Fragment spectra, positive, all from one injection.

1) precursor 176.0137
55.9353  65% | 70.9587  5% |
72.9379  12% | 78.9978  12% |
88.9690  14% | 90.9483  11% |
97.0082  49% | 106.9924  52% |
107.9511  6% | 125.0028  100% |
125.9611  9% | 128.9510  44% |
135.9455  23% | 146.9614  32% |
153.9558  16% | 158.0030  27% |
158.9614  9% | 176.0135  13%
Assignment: No confident match or formula. RT 996 s.

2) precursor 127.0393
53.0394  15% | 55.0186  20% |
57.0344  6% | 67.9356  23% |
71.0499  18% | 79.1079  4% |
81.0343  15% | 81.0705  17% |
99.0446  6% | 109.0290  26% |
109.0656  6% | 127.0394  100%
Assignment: Ion formula C6H7O3+; adduct and structure open. Class: Pyrans. Confidence 1.00. RT 1001 s.

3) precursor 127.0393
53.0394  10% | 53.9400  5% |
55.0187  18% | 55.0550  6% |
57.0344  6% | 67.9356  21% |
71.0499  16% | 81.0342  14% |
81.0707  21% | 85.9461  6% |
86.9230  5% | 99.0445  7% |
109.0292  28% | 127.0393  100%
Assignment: Ion formula C6H7O3+; adduct and structure open. Class: Pyrans. Confidence 1.00. RT 1007 s.

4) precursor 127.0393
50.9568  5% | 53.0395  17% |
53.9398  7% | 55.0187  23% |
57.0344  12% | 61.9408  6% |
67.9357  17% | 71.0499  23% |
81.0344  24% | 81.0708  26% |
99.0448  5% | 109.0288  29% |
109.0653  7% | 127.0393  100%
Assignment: Ion formula C6H7O3+; adduct and structure open. Class: Pyrans. Confidence 1.00. RT 1026 s.

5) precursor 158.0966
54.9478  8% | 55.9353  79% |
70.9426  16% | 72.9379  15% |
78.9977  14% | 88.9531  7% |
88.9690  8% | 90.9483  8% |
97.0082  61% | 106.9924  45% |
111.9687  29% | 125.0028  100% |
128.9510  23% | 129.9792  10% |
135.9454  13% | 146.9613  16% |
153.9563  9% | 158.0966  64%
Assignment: Not annotated. RT 1039 s.

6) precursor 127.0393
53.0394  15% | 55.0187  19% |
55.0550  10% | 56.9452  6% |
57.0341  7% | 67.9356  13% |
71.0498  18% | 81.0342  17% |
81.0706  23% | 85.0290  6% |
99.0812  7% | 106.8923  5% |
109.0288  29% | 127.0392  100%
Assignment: Ion formula C6H7O3+; adduct and structure open. Class: Pyrans. Confidence 1.00. RT 1045 s.

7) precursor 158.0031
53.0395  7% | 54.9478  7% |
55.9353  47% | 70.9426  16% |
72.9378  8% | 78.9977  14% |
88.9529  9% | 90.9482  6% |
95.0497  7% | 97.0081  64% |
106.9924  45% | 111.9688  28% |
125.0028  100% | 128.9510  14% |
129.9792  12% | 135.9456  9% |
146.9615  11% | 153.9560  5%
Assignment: No confident match or formula. RT 1048 s.

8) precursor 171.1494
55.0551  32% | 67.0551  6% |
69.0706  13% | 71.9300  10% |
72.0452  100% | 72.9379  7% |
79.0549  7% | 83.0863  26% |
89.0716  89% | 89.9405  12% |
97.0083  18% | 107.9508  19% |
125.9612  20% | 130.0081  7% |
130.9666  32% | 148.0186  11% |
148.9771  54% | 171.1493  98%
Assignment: C9H19N2O+; most likely C9H18N2O as [M+H]+. No structure assigned. Confidence 0.94. RT 1052 s.
Chance of each structure for C9H18N2O [M+H]+: 3-Cyclohexyl-1,1-dimethylurea, CN(C)C(=O)NC1CCCCC1 0.26 | not listed 0.74

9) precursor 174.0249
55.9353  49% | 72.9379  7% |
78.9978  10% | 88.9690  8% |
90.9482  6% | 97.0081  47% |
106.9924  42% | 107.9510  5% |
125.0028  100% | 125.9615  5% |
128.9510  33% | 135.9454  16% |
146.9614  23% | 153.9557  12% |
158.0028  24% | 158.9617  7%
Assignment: No annotation. RT 1059 s.

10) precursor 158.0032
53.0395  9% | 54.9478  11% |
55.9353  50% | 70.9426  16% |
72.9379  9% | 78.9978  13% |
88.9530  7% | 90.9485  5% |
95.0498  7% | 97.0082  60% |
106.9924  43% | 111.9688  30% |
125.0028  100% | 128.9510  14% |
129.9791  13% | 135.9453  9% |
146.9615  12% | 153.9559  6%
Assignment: Unknown. RT 1074 s.

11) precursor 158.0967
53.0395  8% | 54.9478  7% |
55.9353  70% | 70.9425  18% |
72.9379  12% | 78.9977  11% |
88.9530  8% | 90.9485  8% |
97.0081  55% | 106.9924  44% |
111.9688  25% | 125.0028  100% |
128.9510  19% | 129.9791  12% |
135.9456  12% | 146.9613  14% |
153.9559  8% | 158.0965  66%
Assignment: Unassigned. RT 1077 s.

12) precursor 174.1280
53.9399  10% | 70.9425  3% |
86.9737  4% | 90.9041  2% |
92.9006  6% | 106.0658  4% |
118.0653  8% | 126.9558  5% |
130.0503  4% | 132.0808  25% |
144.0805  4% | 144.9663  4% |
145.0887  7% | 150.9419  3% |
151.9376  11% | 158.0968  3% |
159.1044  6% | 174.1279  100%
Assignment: Ion formula C12H16N+; adduct and structure open. Confidence 0.98. RT 1080 s.
Chance of each structure for C12H15N [M+H]+: 2,2,4-Trimethyl-1,2-dihydroquinoline, CC1=CC(C)(C)Nc2ccccc21 0.47 | not listed 0.53

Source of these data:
Acquired on: Q Exactive
Method: C18 positive, Q Exactive Plus
Run type: blank
Study: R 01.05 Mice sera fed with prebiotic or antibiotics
Keywords: C57Bl/6, Mice, plasma
